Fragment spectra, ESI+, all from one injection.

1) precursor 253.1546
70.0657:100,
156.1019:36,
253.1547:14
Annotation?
Fragments: 156.1019 C8H14NO2+, 70.0657 C4H8N+. Ion C13H21N2O3+, likely [M+H]+ of C13H20N2O3; structure open. Elutes at 565 s.
Candidates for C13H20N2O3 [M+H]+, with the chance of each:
COC1=CC(=O)N(C(=O)C2CCCN2)C1C(C)C, p=0.12
O=C(NC1C2CCC(C2)C1C(=O)O)C1CCCN1, p=0.04
other, p=0.84

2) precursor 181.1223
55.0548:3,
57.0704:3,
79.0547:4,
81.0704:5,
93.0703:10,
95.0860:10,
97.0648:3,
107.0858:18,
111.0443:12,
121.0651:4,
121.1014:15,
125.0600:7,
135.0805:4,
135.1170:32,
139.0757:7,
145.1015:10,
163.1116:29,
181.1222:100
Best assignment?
Level 2: Dihydroactinidiolide | C11H16O2 | [M+H]+ | CC1(C)CCCC2(C)OC(=O)C=C12. Elutes at 570 s.

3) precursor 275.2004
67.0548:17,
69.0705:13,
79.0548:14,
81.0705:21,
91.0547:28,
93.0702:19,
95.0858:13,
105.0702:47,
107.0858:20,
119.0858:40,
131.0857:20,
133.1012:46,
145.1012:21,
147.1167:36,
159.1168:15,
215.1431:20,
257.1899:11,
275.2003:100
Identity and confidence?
Main product ions: 133.1012 C10H13+, 119.0858 C9H11+, 105.0702 C8H9+. Composition C18H27O2+; not identified further. Class: Fatty Acyls. Elutes at 574 s.

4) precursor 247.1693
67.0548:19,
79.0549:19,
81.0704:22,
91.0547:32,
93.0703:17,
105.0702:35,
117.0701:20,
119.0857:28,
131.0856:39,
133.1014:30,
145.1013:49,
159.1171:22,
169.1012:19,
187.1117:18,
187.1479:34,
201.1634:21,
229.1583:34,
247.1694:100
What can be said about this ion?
Composition C16H23O2+; not identified further. Elutes at 576 s.

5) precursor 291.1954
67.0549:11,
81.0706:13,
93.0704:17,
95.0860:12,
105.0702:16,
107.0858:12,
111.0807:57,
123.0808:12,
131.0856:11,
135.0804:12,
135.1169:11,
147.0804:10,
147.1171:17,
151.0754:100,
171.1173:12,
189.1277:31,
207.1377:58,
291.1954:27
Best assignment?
Fragment formulas: 207.1377 C13H19O2+, 151.0754 C9H11O2+, 111.0807 C7H11O+. Composition C18H27O3+; not identified further. Elutes at 576 s.

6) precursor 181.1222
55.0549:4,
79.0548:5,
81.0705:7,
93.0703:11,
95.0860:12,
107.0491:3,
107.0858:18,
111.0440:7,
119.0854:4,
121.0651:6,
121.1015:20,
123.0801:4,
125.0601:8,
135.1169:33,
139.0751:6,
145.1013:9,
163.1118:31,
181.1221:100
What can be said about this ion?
[M+H]+ of Dihydroactinidiolide (C11H16O2); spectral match. CC12CCCC(C)(C)C1=CC(=O)O2. Elutes at 577 s.

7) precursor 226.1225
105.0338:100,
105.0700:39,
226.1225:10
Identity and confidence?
Composition C15H16NO+; not identified further. Class: Benzene and substituted derivatives. Elutes at 579 s.

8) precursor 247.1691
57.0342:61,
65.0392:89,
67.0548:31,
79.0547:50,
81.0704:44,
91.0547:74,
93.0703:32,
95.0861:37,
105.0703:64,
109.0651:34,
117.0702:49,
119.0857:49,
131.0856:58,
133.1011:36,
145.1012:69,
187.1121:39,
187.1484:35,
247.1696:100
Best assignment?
Fragment formulas: 145.1012 C11H13+, 131.0856 C10H11+, 105.0703 C8H9+, 91.0547 C7H7+, 65.0392 C5H5+, 57.0342 C3H5O+. Composition C16H23O2+; not identified further. Elutes at 581 s.

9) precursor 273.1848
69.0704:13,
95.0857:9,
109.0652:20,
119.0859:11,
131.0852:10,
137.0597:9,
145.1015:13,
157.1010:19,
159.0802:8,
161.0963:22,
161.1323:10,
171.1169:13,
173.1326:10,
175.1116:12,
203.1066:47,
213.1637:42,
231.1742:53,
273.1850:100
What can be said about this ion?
Main product ions: 231.1742 C16H23O+, 213.1637 C16H21+, 203.1066 C13H15O2+, 161.0963 C11H13O+, 157.1010 C12H13+, 109.0652 C7H9O+. Composition C18H25O2+; not identified further. Elutes at 583 s.

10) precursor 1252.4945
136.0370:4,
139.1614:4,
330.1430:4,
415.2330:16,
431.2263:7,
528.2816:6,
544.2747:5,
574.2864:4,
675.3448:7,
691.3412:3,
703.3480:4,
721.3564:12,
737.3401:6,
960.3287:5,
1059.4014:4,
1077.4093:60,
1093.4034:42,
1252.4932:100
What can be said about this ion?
No confident match or formula. Elutes at 583 s.

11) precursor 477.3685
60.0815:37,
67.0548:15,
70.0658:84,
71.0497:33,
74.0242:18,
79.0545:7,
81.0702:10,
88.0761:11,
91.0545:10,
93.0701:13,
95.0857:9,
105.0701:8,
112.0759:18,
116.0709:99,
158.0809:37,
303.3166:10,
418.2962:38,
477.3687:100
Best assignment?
Peaks explained: 418.2962 C25H40NO4+, 116.0709 C5H10NO2+, 70.0658 C4H8N+, 60.0815 C3H10N+. Composition C28H49N2O4+; not identified further. Class: Carboxylic acids and derivatives. Elutes at 590 s.

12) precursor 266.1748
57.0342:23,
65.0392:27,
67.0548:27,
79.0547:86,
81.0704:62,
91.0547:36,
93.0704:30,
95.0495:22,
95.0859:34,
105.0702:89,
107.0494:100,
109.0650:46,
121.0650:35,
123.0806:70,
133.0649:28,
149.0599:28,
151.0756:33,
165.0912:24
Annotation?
Ion C15H24NO3+, likely [M+NH4]+ of C15H20O3; structure open. Elutes at 591 s.

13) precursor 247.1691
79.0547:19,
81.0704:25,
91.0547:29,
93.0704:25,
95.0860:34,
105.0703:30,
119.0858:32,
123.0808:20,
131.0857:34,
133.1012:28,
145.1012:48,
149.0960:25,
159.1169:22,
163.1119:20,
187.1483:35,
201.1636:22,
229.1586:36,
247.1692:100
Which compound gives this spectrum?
Fragment formulas: 229.1586 C16H21O+, 187.1483 C14H19+, 145.1012 C11H13+. Composition C16H23O2+; not identified further. Elutes at 596 s.

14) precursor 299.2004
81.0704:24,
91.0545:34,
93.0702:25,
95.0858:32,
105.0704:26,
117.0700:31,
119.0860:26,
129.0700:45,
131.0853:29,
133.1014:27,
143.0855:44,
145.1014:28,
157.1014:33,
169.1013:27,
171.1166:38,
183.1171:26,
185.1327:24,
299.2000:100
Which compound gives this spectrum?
Composition C20H27O2+; not identified further. Elutes at 597 s.

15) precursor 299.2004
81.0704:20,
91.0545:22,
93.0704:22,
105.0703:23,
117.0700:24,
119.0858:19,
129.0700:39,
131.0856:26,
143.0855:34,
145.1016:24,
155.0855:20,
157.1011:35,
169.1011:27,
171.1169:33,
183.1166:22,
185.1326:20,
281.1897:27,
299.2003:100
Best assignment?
Fragment formulas: 157.1011 C12H13+, 129.0700 C10H9+. Composition C20H27O2+; not identified further. Elutes at 603 s.

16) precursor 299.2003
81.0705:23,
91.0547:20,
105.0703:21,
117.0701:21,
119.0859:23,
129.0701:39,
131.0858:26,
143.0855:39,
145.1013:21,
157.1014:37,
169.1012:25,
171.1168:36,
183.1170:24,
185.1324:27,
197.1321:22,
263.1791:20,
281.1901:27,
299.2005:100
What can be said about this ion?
Composition C20H27O2+; not identified further. Elutes at 609 s.

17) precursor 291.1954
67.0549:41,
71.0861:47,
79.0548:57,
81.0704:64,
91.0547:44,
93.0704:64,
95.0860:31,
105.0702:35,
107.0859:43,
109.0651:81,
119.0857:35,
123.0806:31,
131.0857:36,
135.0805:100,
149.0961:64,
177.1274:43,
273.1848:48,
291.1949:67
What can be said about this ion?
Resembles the [M+H-H2O]+ spectrum of FA 18:3;O2 (m/z 293.2111); the precursor differs by -H2. (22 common, 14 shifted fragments) Ion formula C18H27O3+. Treat the relationship as a lead only. Elutes at 620 s.

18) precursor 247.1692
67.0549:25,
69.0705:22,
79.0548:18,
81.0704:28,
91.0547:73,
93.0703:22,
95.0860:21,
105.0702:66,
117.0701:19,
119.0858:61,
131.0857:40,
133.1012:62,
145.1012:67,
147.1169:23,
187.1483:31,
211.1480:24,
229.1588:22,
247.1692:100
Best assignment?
Assigned ions: 145.1012 C11H13+, 133.1012 C10H13+, 105.0702 C8H9+, 91.0547 C7H7+. Composition C16H23O2+; not identified further. Elutes at 625 s.

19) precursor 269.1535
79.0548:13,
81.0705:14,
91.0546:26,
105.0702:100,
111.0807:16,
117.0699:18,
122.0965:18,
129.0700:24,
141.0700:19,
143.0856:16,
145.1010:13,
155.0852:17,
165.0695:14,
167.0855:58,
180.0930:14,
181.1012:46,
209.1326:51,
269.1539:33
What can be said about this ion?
Assigned ions: 167.0855 C13H11+, 105.0702 C8H9+. Composition C18H21O2+; not identified further. Elutes at 628 s.

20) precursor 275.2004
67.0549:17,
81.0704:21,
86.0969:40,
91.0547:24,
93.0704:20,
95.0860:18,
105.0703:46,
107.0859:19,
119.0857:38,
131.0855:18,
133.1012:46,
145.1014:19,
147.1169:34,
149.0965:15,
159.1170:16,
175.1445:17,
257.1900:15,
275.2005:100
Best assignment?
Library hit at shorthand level: FA 18:4;O | C18H28O3 | [M+H-H2O]+. Elutes at 628 s.

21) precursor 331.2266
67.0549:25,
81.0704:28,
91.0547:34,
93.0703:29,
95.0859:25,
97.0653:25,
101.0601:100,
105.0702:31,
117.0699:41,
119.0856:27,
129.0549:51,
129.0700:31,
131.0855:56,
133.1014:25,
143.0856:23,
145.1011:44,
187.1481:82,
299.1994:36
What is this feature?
Composition C21H31O3+; not identified further. Elutes at 630 s.

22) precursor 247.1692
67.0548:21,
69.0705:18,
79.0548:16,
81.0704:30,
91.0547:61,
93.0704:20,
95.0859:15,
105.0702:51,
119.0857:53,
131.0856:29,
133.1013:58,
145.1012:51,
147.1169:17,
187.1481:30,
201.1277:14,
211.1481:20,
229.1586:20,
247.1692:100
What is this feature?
Fragments: 145.1012 C11H13+, 133.1013 C10H13+, 119.0857 C9H11+, 91.0547 C7H7+. Composition C16H23O2+; not identified further. Elutes at 630 s.

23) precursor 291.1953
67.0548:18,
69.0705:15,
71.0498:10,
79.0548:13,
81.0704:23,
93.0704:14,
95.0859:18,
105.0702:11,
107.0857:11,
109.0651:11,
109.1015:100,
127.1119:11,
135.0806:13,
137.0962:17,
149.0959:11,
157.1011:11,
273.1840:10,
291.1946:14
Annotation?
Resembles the [M+H-H2O]+ spectrum of FA 18:3;O2 (m/z 293.2111); the precursor differs by -H2. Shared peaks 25, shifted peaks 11. That gives C18H27O3+. The link is tentative. Elutes at 632 s.

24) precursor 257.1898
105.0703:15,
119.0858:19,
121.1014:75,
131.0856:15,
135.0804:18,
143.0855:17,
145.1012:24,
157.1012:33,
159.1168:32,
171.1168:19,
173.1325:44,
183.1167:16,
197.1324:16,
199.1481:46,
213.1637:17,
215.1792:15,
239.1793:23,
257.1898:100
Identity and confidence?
Main product ions: 199.1481 C15H19+, 173.1325 C13H17+, 159.1168 C12H15+, 157.1012 C12H13+, 145.1012 C11H13+, 121.1014 C9H13+. Composition C18H25O+; not identified further. Elutes at 632 s.

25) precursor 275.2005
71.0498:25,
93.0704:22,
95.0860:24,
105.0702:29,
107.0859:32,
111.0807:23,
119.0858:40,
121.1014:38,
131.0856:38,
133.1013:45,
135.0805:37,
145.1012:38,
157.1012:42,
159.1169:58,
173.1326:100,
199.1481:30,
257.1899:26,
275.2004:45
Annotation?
Main product ions: 173.1326 C13H17+, 159.1169 C12H15+. Composition C18H27O2+; not identified further. Elutes at 634 s.

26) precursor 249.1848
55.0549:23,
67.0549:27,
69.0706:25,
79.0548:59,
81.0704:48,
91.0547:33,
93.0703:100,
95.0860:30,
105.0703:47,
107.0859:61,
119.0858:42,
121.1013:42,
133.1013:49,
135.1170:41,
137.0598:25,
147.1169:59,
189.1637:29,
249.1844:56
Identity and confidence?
Fragment formulas: 107.0859 C8H11+, 93.0703 C7H9+, 79.0548 C6H7+. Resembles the [M+H-H2O]+ spectrum of FA 18:3;O (m/z 277.2162); the precursor differs by -C2H4. 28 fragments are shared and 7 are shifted. Ion formula C16H25O2+. The link is tentative. Elutes at 636 s.

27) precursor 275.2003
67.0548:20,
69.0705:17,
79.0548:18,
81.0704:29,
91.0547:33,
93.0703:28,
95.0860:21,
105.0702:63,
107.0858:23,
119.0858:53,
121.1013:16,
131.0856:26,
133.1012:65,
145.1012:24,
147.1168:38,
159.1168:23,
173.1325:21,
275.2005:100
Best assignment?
Fragments: 147.1168 C11H15+, 133.1012 C10H13+, 119.0858 C9H11+, 105.0702 C8H9+. Composition C18H27O2+; not identified further. Class: Fatty Acyls. Elutes at 640 s.

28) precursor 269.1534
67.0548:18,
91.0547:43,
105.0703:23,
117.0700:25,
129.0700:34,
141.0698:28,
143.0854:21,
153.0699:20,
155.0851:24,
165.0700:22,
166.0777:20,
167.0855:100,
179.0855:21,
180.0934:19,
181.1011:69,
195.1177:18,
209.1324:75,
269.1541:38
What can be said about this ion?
Composition C18H21O2+; not identified further. Elutes at 641 s.

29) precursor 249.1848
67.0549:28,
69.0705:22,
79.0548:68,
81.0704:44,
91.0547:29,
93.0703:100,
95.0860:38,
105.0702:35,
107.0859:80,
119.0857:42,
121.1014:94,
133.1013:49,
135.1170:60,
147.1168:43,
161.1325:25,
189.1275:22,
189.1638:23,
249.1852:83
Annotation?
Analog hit: FA 18:3;O | [M+H-H2O]+ | delta -28.0313 | -C2H4. 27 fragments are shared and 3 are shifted. Ion formula C16H25O2+. The formula is firmer than the structure. Elutes at 644 s.

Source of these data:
Sample origin: Rivularia sp.
Instrument: Q Exactive HF
Sample metadata: material: cyanobacterial biofilm crude extract
Project: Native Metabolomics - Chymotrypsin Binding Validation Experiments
